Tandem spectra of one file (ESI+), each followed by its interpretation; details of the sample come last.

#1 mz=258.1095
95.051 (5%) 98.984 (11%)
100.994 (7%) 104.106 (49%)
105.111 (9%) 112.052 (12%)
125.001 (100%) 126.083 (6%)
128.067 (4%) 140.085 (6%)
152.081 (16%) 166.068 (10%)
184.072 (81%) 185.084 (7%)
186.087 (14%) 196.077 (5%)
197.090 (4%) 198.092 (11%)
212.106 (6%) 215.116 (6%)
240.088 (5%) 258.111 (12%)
Composition C8H21NO6P+; not identified further. Likely class: Glycerophospholipids. (p = 1.00). RT 0.3 min.

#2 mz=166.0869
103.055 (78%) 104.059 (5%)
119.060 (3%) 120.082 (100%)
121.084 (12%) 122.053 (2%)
C9H11NO2, seen as [M+H]+; assigned to Phenylalanine, NC(Cc1ccccc1)C(=O)O. Likely class: Carboxylic acids and derivatives. (p = 0.92). RT 0.5 min.
Candidates for C9H11NO2 [M+H]+, with the chance of each: Phenylalanine, NC(Cc1ccccc1)C(=O)O (92%) | not listed (8%)

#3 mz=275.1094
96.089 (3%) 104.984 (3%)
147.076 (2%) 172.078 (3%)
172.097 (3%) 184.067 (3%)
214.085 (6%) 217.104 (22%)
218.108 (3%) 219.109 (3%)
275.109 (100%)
No confident match or formula. RT 0.7 min.

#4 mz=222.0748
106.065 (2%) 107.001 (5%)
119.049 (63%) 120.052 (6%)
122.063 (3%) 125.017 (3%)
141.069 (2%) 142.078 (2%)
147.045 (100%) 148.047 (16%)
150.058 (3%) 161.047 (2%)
Composition C11H12NO4+; not identified further. (p = 1.00). RT 2.4 min.

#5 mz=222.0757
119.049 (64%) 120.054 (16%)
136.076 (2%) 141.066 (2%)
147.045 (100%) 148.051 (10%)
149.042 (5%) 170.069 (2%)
Composition C11H12NO4+; not identified further. (p = 1.00). RT 2.4 min.

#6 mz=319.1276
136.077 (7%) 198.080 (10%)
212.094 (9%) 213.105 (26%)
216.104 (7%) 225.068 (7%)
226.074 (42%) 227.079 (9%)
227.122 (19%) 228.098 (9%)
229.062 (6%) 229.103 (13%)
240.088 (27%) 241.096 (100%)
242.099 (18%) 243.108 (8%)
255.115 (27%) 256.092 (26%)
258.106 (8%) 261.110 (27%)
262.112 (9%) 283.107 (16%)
C16H19N2O5+; most likely C16H18N2O5 as [M+H]+. No structure assigned. (p = 0.91). RT 3.3 min.
Candidates for C16H18N2O5 [M+H]+, with the chance of each: C=CC1=C(C)C(O)(C=C2NC(=O)C(CCC(=O)O)=C2C)NC1=O (9%) | C=CC1=C(C)C(=O)NC1(O)C=C1NC(=O)C(CCC(=O)O)=C1C (8%) | C=CC1=C(C)C(=O)NC1=CC1(O)NC(=O)C(CCC(=O)O)=C1C (5%) | not listed (78%)

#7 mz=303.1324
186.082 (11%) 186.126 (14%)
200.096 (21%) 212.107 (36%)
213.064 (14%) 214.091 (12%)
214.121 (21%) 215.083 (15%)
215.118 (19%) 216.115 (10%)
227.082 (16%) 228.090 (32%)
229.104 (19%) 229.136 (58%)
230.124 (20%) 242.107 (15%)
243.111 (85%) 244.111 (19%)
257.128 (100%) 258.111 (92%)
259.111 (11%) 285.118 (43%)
C16H19N2O4+; most likely C16H18N2O4 as [M+H]+. No structure assigned. (p = 0.73). RT 3.4 min.
Candidates for C16H18N2O4 [M+H]+, with the chance of each: C=CC1=C(C)C(=CC2=C(C)C(CCC(=O)O)C(=O)N2)NC1=O (16%) | C=CC1=C(C)C(=O)NC1=CC1=C(C)C(CCC(=O)O)C(=O)N1 (11%) | CC1CN1C1=CC(=O)c2c(c(CO)c(C=CCO)n2C)C1=O (4%) | not listed (69%)

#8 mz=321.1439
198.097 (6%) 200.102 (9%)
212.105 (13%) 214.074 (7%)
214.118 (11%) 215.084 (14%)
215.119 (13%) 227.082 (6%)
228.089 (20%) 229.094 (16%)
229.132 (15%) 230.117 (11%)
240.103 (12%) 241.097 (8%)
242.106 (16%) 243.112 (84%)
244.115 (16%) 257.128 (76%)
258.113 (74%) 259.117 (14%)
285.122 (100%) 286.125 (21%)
Composition C16H21N2O5+; not identified further. Another ion of the same compound would help confirm this. (p = 0.95). RT 3.4 min.

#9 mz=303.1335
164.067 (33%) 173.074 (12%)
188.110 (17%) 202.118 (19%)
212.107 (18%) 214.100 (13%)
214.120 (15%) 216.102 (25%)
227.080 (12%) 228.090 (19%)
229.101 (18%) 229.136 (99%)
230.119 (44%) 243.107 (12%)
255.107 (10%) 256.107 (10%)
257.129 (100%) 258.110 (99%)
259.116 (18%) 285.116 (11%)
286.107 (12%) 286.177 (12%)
Composition C16H19N2O4+; not identified further. (p = 0.98). RT 3.5 min.

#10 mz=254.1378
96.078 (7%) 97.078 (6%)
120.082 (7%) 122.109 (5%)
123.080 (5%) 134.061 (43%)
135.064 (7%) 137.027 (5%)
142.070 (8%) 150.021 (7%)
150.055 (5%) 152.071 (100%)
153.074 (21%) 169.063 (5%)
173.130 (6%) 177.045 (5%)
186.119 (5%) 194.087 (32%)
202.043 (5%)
C13H20NO4+; most likely C13H19NO4 as [M+H]+. No structure assigned. (p = 0.91). RT 3.7 min.
Candidates for C13H19NO4 [M+H]+, with the chance of each: Hantzsch ester, CCOC(=O)C1=C(C)NC(C)=C(C(=O)OCC)C1 (32%) | CCCC(=O)OCc1cnc(C)c(O)c1COC (in silico) (3%) | not listed (65%)

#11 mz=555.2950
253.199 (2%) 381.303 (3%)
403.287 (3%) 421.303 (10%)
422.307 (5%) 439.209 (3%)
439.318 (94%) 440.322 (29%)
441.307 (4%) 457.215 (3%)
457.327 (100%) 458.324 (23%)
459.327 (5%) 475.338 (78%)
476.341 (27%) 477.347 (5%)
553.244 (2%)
Composition C27H48NaO8S+; not identified further. Likely class: Steroids and steroid derivatives. (p = 1.00). RT 4.3 min.

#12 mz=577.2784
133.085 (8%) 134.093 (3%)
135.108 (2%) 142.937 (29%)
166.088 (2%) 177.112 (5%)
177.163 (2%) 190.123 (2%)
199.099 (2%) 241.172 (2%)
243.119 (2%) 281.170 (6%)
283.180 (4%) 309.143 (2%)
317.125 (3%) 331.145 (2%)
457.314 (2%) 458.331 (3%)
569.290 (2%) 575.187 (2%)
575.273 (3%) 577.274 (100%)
No confident match or formula. RT 4.5 min.

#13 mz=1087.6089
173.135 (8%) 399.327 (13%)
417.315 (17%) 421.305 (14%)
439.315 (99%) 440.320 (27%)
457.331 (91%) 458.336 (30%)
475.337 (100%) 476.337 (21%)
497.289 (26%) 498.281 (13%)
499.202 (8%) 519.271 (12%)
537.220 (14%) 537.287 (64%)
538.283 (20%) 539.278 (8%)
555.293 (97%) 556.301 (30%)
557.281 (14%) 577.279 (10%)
Composition C54H96NaO16S2+; not identified further. Likely class: Steroids and steroid derivatives. (p = 0.97). RT 4.5 min.

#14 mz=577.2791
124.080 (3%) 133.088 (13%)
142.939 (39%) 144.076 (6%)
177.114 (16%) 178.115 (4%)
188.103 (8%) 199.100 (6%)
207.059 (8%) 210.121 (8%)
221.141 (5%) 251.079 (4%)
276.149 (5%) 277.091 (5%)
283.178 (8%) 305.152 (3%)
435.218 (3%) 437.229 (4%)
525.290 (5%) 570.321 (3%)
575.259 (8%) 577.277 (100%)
Composition C29H46NaO8S+; not identified further. Another ion of the same compound would help confirm this. (p = 0.91). RT 4.6 min.

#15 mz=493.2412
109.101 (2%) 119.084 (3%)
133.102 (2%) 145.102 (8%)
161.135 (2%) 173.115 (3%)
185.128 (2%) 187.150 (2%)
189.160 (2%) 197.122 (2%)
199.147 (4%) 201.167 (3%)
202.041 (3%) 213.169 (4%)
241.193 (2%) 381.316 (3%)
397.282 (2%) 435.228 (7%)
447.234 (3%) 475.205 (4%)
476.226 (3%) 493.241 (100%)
No confident match or formula. RT 4.8 min.

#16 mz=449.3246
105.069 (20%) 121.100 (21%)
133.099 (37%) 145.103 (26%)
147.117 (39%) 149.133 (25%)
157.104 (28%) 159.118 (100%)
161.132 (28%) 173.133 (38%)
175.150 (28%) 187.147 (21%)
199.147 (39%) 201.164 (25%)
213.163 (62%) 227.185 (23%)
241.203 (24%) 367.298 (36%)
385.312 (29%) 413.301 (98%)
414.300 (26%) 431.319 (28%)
Composition C27H45O5+; not identified further. Likely class: Steroids and steroid derivatives. (p = 1.00). RT 4.8 min.

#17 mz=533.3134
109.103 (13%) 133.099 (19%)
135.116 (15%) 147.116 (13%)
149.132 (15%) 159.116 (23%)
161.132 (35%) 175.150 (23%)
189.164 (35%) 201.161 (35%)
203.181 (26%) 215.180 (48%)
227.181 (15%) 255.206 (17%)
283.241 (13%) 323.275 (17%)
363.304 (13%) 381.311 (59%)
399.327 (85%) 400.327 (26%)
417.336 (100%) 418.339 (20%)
C27H49O8S+; most likely C27H48O8S as [M+H]+. No structure assigned. Likely class: Steroids and steroid derivatives. (p = 0.87). RT 4.9 min.
Candidates for C27H48O8S [M+H]+, with the chance of each: CC(CCC(O)C(CO)COS(=O)(=O)O)C1CCC2C3C(O)CC4CC(O)CCC4(C)C3CCC12C (in silico) (7%) | CC(CCC(O)C(CO)COS(=O)(=O)O)C1CCC2C3CCC4CC(O)CCC4(C)C3CC(O)C12C (in silico) (3%) | not listed (90%)

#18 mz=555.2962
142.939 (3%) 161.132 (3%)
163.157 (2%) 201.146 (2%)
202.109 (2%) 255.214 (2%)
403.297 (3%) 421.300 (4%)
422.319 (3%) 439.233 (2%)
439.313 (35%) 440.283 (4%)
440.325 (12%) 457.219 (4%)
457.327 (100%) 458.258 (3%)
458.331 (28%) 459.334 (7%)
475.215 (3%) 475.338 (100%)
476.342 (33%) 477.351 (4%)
C27H48NaO8S+; most likely C27H48O8S as [M+Na]+. No structure assigned. Likely class: Steroids and steroid derivatives. (p = 0.95). RT 4.9 min.

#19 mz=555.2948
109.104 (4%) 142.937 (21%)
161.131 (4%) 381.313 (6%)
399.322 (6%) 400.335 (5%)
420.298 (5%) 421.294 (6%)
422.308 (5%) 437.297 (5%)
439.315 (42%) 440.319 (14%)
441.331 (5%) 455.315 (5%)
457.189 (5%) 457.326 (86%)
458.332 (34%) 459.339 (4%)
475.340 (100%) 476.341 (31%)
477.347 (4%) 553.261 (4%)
C27H48NaO8S+; most likely C27H48O8S as [M+Na]+. No structure assigned. Likely class: Steroids and steroid derivatives. (p = 0.93). RT 5.0 min.

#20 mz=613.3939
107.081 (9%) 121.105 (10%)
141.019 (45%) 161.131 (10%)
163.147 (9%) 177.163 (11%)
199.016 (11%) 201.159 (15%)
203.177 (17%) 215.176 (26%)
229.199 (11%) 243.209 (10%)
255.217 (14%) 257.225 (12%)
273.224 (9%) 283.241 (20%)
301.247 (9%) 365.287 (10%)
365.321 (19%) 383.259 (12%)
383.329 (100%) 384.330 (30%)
C33H57O10+; most likely C33H56O10 as [M+H]+. No structure assigned. Likely class: Steroids and steroid derivatives. (p = 0.93). RT 5.1 min.

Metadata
Source given for the study: animalia
MS platform: maXis
Preparation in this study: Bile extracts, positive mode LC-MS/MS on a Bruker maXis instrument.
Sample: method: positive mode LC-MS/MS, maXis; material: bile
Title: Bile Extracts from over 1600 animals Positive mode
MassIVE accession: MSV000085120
